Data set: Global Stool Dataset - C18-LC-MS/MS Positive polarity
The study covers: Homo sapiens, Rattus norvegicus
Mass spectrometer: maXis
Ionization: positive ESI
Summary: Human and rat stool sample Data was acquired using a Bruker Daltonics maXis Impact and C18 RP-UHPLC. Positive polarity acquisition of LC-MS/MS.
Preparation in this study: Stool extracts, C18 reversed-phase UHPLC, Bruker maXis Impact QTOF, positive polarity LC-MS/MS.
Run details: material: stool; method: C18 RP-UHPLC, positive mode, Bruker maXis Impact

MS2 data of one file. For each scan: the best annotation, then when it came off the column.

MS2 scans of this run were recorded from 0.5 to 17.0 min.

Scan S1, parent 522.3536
**dominant, >50%** 184.073 [C5H15NO4P+]
**minor, 4-15%** 125.000 [C2H6O4P+] 185.076 265.253 [C18H33O+] 339.287 [C21H39O3+] 483.319 504.358
**trace, <4%** 95.052 126.002 136.119 146.980 157.827 165.091 165.169 186.079 189.128 190.165 195.001 201.158 207.122 223.000 236.096 246.089 253.111 271.061 340.294 355.196 371.253 380.014 380.684 403.227 449.196 465.321 519.294 520.354 522.360
Scan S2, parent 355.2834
**dominant, >50%** 95.085 [C7H11+] 109.101 [C8H13+] 119.085 [C9H11+] 121.102 [C9H13+] 147.117 [C11H15+] 245.226 [C18H29+] 263.236 [C18H31O+ loss of C3H8O3]
**major, 15-50%** 91.055 93.070 [C7H9+] 97.103 105.070 [C8H9+] 107.085 [C8H11+] 123.116 [C9H15+] 133.100 [C10H13+] 135.115 [C10H15+] 137.133 149.133 [C11H17+] 151.149 [C11H19+] 161.132 [C12H17+] 163.149 165.165 175.148 [C13H19+] 189.166 264.239 337.275 [C21H37O3+ loss of H2O]
**minor, 4-15%** 96.089 110.104 137.096 148.120 162.138 177.166 179.180 [C13H23+] 181.161 246.229 338.273 355.283 [C21H39O4+ (precursor)]
Scan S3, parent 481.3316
**dominant, >50%** 147.117 [C11H15+] 159.115 215.178 [C16H23+] 375.302 [C28H39+] 435.322 [C30H43O2+ loss of CH2O2]
**major, 15-50%** 105.069 [C8H9+] 119.086 [C9H11+] 121.062 121.099 133.100 [C10H13+] 135.116 [C10H15+] 149.132 [C11H17+] 155.085 [C12H11+] 161.131 [C12H17+] 171.117 [C13H15+] 174.136 175.145 185.133 [C14H17+] 186.141 187.147 [C14H19+] 189.163 [C14H21+] 197.135 201.163 [C15H21+] 209.130 211.146 [C16H19+] 223.144 229.198 233.152 [C15H21O2+] 267.165 273.189 285.186 [C19H25O2+] 334.167 376.305 421.309 [C29H41O2+ loss of C2H4O2] 436.328 481.331 [C31H45O4+ (precursor)]
Scan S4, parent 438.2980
**dominant, >50%** 266.284 [C18H36N+]
**major, 15-50%** 267.287 284.294 [C18H38NO+]
**minor, 4-15%** 98.984 [H4O4P+] 140.069 155.010 [C3H8O5P+] 285.297 364.261 [C18H39NO4P+ loss of C3H6O2] 420.288 [C21H43NO5P+ loss of H2O] 438.294 [C21H45NO6P+ (precursor)]
**trace, <4%** 109.100 161.132 175.147 178.086 215.177 267.211 268.291 317.173 335.196 353.199
Scan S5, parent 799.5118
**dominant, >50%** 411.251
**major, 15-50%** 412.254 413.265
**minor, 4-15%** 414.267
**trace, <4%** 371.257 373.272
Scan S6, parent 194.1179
**dominant, >50%** 135.044 [C8H7O2+ loss of C3H9N]
**major, 15-50%** 107.050 136.052 [C8H8O2+•] 152.064
**minor, 4-15%** 52.072 98.056 105.066 108.056 109.923 124.084 133.071 135.097 136.094 138.067 151.041 153.091 [C9H13O2+ loss of C2H3N] 153.938 154.096 154.965 156.889
Scan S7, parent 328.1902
**dominant, >50%** 131.049 [C9H7O+]
**major, 15-50%** 103.054 [C8H7+] 152.108 161.060 [C10H9O2+]
**minor, 4-15%** 76.042 108.085 109.064 [C7H9O+] 120.089 125.998 136.930 145.096 145.120 147.112 154.066 157.063 158.034 165.111 166.055 166.128 179.047 185.057 186.108 189.067 198.130 215.180 [C16H23+] 215.991 219.220 227.106 [C15H15O2+] 255.101 [C16H15O3+ loss of C4H11N] 258.941 263.164 [C16H23O3+ loss of C4H3N] 265.142 267.210 290.243 306.130 328.190 [C20H26NO3+ (precursor)]
Scan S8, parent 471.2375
**dominant, >50%** 309.255 [C23H33+] 355.262 407.223 [C23H35O4S+ loss of CH2O2 + H2O]
**major, 15-50%** 119.085 [C9H11+] 145.100 [C11H13+] 147.116 [C11H15+] 149.132 [C11H17+] 159.116 [C12H15+] 161.131 [C12H17+] 173.131 [C13H17+] 187.146 199.147 [C15H19+] 201.162 213.163 [C16H21+] 215.177 227.175 310.259 319.240 337.250 338.255 356.265 408.226
**minor, 4-15%** 107.085 [C8H11+] 121.100 133.098 135.117 [C10H15+] 171.114 175.145 180.100 225.164 [C17H21+] 227.141 [C16H19O+] 229.157 [C16H21O+] 245.152 [C16H21O2+] 259.165 435.214 453.231 [C24H37O6S+ loss of H2O]
Scan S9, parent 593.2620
**dominant, >50%** 180.102 [C10H14NO2+] 299.140 308.124 [C17H19NNaO3+] 593.261 [C34H38N2NaO6+ (precursor)]
**major, 15-50%** 294.212 300.142 301.155 470.263
**minor, 4-15%** 127.093 138.086 149.132 [C11H17+] 155.094 181.101 [C14H13+] 222.016 226.107 [C11H16NO4+] 233.179 244.800 283.027 293.210 302.160 310.127 317.165 [C21H21N2O+] 319.226 [C20H31O3+] 321.233 [C22H29N2+] 323.122 323.271 325.211 327.186 [C23H23N2+] 331.216 343.164 344.175 345.177 [C17H26N2NaO4+] 370.201 [C22H28NO4+] 471.264 560.305 591.403

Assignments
S1 (522.3536): Composition C26H53NO7P+; not identified further. Class: Glycerophospholipids. Confidence 0.99. Observed at 9.2 min.
S2 (355.2834): Level 3: C21H38O4 | [M+H]+ | MG 18:2 or isomer. Observed at 11.0 min.
S3 (481.3316): Composition C31H45O4+; not identified further. Confidence 0.97. Observed at 8.0 min.
S4 (438.2980): [M+H]+ of C21H44NO6P. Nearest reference: LPE O-16:1; the fit is partial. Double-bond position and branching are not determined. Observed at 9.3 min.
S5 (799.5118): Composition C48H72NaO8+; not identified further. Class: Steroids and steroid derivatives. Observed at 7.9 min.
S6 (194.1179): Composition C11H16NO2+; not identified further. Observed at 12.3 min.
S7 (328.1902): Composition C20H26NO3+; not identified further. Observed at 8.9 min.
S8 (471.2375): Composition C24H39O7S+; not identified further. Class: Steroids and steroid derivatives. Observed at 6.4 min.
Candidates for C24H38O7S [M+H]+, with the chance of each: CC(CCC(=O)O)C1CCC2C3CCC4CC(OS(=O)(=O)O)CCC4(C)C3CC(=O)C12C (in silico) (0.13) | other (0.87)
S9 (593.2620): Composition C34H38N2NaO6+; not identified further. Class: Benzodioxoles. Another ion of the same compound would help confirm this. Confidence 0.96. Observed at 9.5 min.
